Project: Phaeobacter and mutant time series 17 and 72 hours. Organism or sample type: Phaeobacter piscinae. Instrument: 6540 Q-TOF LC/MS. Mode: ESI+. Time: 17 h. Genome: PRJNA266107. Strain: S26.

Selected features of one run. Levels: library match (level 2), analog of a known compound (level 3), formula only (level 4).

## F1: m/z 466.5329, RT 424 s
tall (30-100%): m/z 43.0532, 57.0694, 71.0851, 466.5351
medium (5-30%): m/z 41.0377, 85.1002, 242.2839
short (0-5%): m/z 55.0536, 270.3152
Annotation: Ion formula C32H68N+; adduct and structure open. Likely class: Organonitrogen compounds.
Peak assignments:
m/z 466.5351 C32H68N+ precursor
m/z 242.2839 C16H36N+
m/z 85.1002 C6H13+
m/z 71.0851 C5H11+
m/z 57.0694 C4H9+
m/z 43.0532 C3H7+
m/z 41.0377 C3H5+

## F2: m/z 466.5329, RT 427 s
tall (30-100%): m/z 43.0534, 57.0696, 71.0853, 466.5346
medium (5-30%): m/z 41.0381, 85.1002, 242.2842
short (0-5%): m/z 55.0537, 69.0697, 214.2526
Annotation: Ion formula C32H68N+; adduct and structure open. Likely class: Organonitrogen compounds.
Peak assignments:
m/z 466.5346 C32H68N+ precursor
m/z 242.2842 C16H36N+
m/z 85.1002 C6H13+
m/z 71.0853 C5H11+
m/z 57.0696 C4H9+
m/z 43.0534 C3H7+
m/z 41.0381 C3H5+

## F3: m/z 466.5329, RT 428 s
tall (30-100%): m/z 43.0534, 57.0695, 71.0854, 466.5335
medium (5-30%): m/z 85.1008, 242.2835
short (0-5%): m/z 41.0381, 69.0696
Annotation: Ion formula C32H68N+; adduct and structure open. Likely class: Organonitrogen compounds.
Peak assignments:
m/z 466.5335 C32H68N+ precursor
m/z 242.2835 C16H36N+
m/z 85.1008 C6H13+
m/z 71.0854 C5H11+
m/z 57.0695 C4H9+
m/z 43.0534 C3H7+
m/z 41.0381 C3H5+

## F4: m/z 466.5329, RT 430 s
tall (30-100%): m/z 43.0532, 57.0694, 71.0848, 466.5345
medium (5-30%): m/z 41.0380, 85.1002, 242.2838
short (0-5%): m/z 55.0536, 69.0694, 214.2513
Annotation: Ion formula C32H68N+; adduct and structure open. Likely class: Organonitrogen compounds.
Peak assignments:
m/z 466.5345 C32H68N+ precursor
m/z 242.2838 C16H36N+
m/z 85.1002 C6H13+
m/z 71.0848 C5H11+
m/z 57.0694 C4H9+
m/z 43.0532 C3H7+
m/z 41.0380 C3H5+

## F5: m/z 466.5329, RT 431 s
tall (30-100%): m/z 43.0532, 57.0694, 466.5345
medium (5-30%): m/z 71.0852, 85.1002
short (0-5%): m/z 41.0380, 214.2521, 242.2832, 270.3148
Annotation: Ion formula C32H68N+; adduct and structure open. Likely class: Organonitrogen compounds.
Peak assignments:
m/z 466.5345 C32H68N+ precursor
m/z 85.1002 C6H13+
m/z 71.0852 C5H11+
m/z 57.0694 C4H9+
m/z 43.0532 C3H7+

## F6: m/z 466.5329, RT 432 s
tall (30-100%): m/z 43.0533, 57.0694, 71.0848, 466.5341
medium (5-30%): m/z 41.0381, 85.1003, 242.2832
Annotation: Ion formula C32H68N+; adduct and structure open. Likely class: Organonitrogen compounds.
Peak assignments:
m/z 466.5341 C32H68N+ precursor
m/z 242.2832 C16H36N+
m/z 85.1003 C6H13+
m/z 71.0848 C5H11+
m/z 57.0694 C4H9+
m/z 43.0533 C3H7+
m/z 41.0381 C3H5+

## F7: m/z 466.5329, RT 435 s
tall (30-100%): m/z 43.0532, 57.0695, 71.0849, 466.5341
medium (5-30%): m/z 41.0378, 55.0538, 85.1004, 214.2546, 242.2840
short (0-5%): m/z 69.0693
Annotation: Ion formula C32H68N+; adduct and structure open. Likely class: Organonitrogen compounds.
Peak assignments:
m/z 466.5341 C32H68N+ precursor
m/z 242.2840 C16H36N+
m/z 85.1004 C6H13+
m/z 71.0849 C5H11+
m/z 57.0695 C4H9+
m/z 55.0538 C4H7+
m/z 43.0532 C3H7+
m/z 41.0378 C3H5+

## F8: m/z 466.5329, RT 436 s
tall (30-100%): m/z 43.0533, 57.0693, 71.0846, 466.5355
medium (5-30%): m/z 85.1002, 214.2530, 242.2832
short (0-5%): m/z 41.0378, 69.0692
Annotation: Ion formula C32H68N+; adduct and structure open. Likely class: Organonitrogen compounds.
Peak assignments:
m/z 466.5355 C32H68N+ precursor
m/z 242.2832 C16H36N+
m/z 214.2530 C14H32N+
m/z 85.1002 C6H13+
m/z 71.0846 C5H11+
m/z 57.0693 C4H9+
m/z 43.0533 C3H7+

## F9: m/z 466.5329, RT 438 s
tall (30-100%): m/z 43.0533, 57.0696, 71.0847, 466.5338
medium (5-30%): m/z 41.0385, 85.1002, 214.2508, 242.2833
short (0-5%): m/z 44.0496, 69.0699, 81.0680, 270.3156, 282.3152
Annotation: Ion formula C32H68N+; adduct and structure open. Likely class: Organonitrogen compounds.
Peak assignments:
m/z 466.5338 C32H68N+ precursor
m/z 242.2833 C16H36N+
m/z 85.1002 C6H13+
m/z 71.0847 C5H11+
m/z 57.0696 C4H9+
m/z 44.0496 C2H6N+
m/z 43.0533 C3H7+
m/z 41.0385 C3H5+

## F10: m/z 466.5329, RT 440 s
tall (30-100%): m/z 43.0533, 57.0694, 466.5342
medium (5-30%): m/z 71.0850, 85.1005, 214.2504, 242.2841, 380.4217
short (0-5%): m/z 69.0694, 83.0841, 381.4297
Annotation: Ion formula C32H68N+; adduct and structure open. Likely class: Organonitrogen compounds.
Peak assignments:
m/z 466.5342 C32H68N+ precursor
m/z 242.2841 C16H36N+
m/z 85.1005 C6H13+
m/z 71.0850 C5H11+
m/z 57.0694 C4H9+
m/z 43.0533 C3H7+

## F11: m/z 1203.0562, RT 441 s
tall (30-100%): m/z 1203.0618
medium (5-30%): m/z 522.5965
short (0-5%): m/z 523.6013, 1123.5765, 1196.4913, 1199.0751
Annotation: No annotation.

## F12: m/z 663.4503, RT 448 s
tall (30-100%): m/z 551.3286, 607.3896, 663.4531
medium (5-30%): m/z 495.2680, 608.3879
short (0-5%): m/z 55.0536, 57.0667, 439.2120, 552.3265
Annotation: Level 3: C42H63O4P | [M+H]+ | Tris(2,4-di-tert-butylphenyl)phosphate or isomer | CC(C)(C)c1ccc(OP(=O)(Oc2ccc(C(C)(C)C)cc2C(C)(C)C)Oc2ccc(C(C)(C)C)cc2C(C)(C)C)c(C(C)(C)C)c1.
Peak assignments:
m/z 663.4531 C42H64O4P+ precursor
m/z 607.3896 C38H56O4P+
m/z 551.3286 C34H48O4P+
m/z 495.2680 C30H40O4P+

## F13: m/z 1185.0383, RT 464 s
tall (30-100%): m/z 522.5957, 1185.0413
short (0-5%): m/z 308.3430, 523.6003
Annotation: Unknown.

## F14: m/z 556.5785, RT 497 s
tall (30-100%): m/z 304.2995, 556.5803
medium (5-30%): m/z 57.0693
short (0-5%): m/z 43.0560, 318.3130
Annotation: Likely formula C39H74N ([M]+, ion C39H74N+).
Structure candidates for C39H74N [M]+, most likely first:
4-hexadecyl-1-octadecylpyridin-1-ium, CCCCCCCCCCCCCCCCCC[n+]1ccc(CCCCCCCCCCCCCCCC)cc1: 13%
3-hexadecyl-1-octadecylpyridin-1-ium, CCCCCCCCCCCCCCCCCC[n+]1cccc(CCCCCCCCCCCCCCCC)c1: 9%
1-octadecyl-3,4-dioctylpyridin-1-ium, CCCCCCCCCCCCCCCCCC[n+]1ccc(CCCCCCCC)c(CCCCCCCC)c1: 6%
2-hexadecyl-1-octadecylpyridin-1-ium, CCCCCCCCCCCCCCCCCC[n+]1ccccc1CCCCCCCCCCCCCCCC: 5%
other: 67%
Peak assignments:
m/z 556.5803 C39H74N+ precursor
m/z 318.3130 C22H40N+
m/z 304.2995 C21H38N+
m/z 57.0693 C4H9+

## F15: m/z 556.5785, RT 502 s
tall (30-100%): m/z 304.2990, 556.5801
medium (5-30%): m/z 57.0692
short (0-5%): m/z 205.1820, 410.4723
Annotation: Ion formula C39H74N+; adduct and structure open. Likely class: Pyridines and derivatives.
Structure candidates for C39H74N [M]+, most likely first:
3-hexadecyl-1-octadecylpyridin-1-ium, CCCCCCCCCCCCCCCCCC[n+]1cccc(CCCCCCCCCCCCCCCC)c1: 28%
1-octadecyl-3,5-dioctylpyridin-1-ium, CCCCCCCCCCCCCCCCCC[n+]1cc(CCCCCCCC)cc(CCCCCCCC)c1: 13%
1-octadecyl-3,4-dioctylpyridin-1-ium, CCCCCCCCCCCCCCCCCC[n+]1ccc(CCCCCCCC)c(CCCCCCCC)c1: 11%
4-hexadecyl-1-octadecylpyridin-1-ium, CCCCCCCCCCCCCCCCCC[n+]1ccc(CCCCCCCCCCCCCCCC)cc1: 8%
1-octadecyl-2,3-dioctylpyridin-1-ium, CCCCCCCCCCCCCCCCCC[n+]1cccc(CCCCCCCC)c1CCCCCCCC: 7%
other: 33%
Peak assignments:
m/z 556.5801 C39H74N+ precursor
m/z 410.4723 C28H60N+
m/z 304.2990 C21H38N+
m/z 205.1820 C14H23N+•
m/z 57.0692 C4H9+

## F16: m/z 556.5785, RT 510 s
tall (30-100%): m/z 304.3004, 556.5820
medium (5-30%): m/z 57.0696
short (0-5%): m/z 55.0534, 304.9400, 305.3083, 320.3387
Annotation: Likely formula C39H74N ([M]+, ion C39H74N+). Likely class: Pyridines and derivatives.
Structure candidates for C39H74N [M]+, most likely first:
4-hexadecyl-1-octadecylpyridin-1-ium, CCCCCCCCCCCCCCCCCC[n+]1ccc(CCCCCCCCCCCCCCCC)cc1: 13%
3-hexadecyl-1-octadecylpyridin-1-ium, CCCCCCCCCCCCCCCCCC[n+]1cccc(CCCCCCCCCCCCCCCC)c1: 9%
1-octadecyl-3,4-dioctylpyridin-1-ium, CCCCCCCCCCCCCCCCCC[n+]1ccc(CCCCCCCC)c(CCCCCCCC)c1: 6%
2-hexadecyl-1-octadecylpyridin-1-ium, CCCCCCCCCCCCCCCCCC[n+]1ccccc1CCCCCCCCCCCCCCCC: 5%
other: 67%
Peak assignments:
m/z 556.5820 C39H74N+ precursor
m/z 304.3004 C21H38N+
m/z 57.0696 C4H9+
m/z 55.0534 C4H7+

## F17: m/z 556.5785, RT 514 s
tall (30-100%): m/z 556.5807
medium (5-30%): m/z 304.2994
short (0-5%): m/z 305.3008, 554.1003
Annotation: Ion formula C39H74N+; adduct and structure open. Likely class: Pyridines and derivatives.
Structure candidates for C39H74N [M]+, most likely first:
1-octadecyl-2,3-dioctylpyridin-1-ium, CCCCCCCCCCCCCCCCCC[n+]1cccc(CCCCCCCC)c1CCCCCCCC: 26%
1-octadecyl-3,5-dioctylpyridin-1-ium, CCCCCCCCCCCCCCCCCC[n+]1cc(CCCCCCCC)cc(CCCCCCCC)c1: 10%
2-hexadecyl-1-octadecylpyridin-1-ium, CCCCCCCCCCCCCCCCCC[n+]1ccccc1CCCCCCCCCCCCCCCC: 8%
1-octadecyl-3,4-dioctylpyridin-1-ium, CCCCCCCCCCCCCCCCCC[n+]1ccc(CCCCCCCC)c(CCCCCCCC)c1: 6%
4-hexadecyl-1-octadecylpyridin-1-ium, CCCCCCCCCCCCCCCCCC[n+]1ccc(CCCCCCCCCCCCCCCC)cc1: 6%
other: 44%
Peak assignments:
m/z 556.5807 C39H74N+ precursor
m/z 304.2994 C21H38N+

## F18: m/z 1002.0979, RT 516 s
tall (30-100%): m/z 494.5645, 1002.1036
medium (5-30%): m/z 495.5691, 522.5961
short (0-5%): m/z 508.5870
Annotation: Unknown.

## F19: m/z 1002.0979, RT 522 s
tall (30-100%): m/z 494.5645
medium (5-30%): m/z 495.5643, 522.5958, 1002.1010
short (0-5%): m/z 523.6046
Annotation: Unknown.

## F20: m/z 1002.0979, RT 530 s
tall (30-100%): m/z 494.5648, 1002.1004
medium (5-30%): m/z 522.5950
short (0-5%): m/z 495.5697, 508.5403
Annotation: Unassigned.
